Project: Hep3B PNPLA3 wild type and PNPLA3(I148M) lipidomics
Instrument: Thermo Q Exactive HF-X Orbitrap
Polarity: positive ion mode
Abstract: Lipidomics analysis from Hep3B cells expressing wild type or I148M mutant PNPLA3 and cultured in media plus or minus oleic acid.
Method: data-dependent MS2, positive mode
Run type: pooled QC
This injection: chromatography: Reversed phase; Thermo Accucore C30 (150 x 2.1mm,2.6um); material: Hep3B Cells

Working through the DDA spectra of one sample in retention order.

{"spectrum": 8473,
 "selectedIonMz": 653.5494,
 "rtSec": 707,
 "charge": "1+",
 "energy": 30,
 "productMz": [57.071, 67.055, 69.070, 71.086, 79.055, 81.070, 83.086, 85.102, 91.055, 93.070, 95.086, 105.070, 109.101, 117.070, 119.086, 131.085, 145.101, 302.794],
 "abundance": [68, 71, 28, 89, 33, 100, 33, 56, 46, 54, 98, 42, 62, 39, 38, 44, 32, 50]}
The ion is C43H73O4+. Class: Glycerolipids. Estimated probability 0.91.

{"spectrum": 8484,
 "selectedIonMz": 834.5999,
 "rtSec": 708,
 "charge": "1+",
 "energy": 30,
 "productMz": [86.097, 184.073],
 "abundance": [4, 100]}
phosphatidylcholine; PC 40:6; C48H84NO8P; [M+H]+.

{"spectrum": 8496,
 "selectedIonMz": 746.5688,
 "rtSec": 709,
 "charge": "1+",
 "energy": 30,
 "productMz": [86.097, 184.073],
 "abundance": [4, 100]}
C41H81NO8P+; most likely C41H80NO8P as [M+H]+. No structure assigned. Class: Glycerophospholipids. Estimated probability 0.97.

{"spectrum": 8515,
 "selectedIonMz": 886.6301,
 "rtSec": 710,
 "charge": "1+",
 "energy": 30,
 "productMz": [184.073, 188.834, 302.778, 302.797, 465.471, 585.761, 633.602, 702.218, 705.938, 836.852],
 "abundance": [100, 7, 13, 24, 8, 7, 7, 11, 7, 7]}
phosphatidylcholine; PC 44:8; C52H88NO8P; [M+H]+.

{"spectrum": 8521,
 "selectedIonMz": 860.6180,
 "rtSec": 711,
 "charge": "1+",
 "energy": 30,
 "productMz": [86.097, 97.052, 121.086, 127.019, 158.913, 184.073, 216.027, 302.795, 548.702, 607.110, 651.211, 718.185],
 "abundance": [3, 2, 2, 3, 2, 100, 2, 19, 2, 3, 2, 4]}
PC 42:7, C50H86NO8P, [M+H]+; phosphatidylcholine by its class-specific fragments.

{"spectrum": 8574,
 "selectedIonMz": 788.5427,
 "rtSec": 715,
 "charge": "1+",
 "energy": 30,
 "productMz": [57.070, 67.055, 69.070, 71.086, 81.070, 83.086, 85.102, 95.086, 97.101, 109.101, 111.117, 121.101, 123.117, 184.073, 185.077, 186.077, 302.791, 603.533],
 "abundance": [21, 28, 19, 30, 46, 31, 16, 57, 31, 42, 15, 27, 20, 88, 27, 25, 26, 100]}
phosphatidylserine; PS 36:2; C42H78NO10P; [M+H]+.

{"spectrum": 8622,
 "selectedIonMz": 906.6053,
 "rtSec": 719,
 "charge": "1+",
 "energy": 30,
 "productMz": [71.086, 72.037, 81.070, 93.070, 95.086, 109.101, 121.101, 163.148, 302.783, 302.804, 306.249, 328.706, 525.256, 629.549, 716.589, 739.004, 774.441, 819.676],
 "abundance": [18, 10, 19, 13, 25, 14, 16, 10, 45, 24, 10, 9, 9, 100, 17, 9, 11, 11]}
phosphatidylinositol; PI 38:3; C47H85O13P; [M+NH4]+.

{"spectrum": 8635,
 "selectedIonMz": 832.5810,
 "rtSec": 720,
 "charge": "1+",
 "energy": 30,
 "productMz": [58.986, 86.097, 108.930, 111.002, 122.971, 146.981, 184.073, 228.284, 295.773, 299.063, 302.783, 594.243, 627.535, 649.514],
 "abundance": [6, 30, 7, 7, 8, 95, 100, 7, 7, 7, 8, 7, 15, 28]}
The ion is C46H84NNaO8P+. Class: Glycerophospholipids. Another ion of the same compound would help confirm this. Estimated probability 0.97.

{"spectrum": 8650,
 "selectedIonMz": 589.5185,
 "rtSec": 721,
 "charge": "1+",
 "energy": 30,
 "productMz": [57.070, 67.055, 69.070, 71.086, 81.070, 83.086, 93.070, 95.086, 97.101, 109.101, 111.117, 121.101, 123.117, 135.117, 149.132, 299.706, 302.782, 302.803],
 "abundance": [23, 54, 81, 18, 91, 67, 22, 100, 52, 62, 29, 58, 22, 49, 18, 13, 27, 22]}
The ion is C38H69O4+. Class: Glycerolipids. Estimated probability 0.99.

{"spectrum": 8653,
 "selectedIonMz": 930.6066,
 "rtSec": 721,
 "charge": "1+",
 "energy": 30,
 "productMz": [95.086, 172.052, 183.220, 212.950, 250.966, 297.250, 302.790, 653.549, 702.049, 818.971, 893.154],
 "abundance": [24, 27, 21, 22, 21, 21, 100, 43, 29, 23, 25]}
phosphatidylinositol; PI 40:5; C49H85O13P; [M+NH4]+. Only the total of carbons and double bonds is known.

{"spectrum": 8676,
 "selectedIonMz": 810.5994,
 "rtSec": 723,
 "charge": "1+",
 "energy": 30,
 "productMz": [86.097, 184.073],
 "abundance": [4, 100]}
C46H85NO8P+; most likely C46H84NO8P as [M+H]+. No structure assigned. Class: Glycerophospholipids. Estimated probability 1.00.

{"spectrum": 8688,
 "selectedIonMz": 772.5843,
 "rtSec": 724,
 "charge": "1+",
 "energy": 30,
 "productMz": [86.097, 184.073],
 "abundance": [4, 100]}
C43H83NO8P+; most likely C43H82NO8P as [M+H]+. No structure assigned. Class: Glycerophospholipids. Estimated probability 0.99.
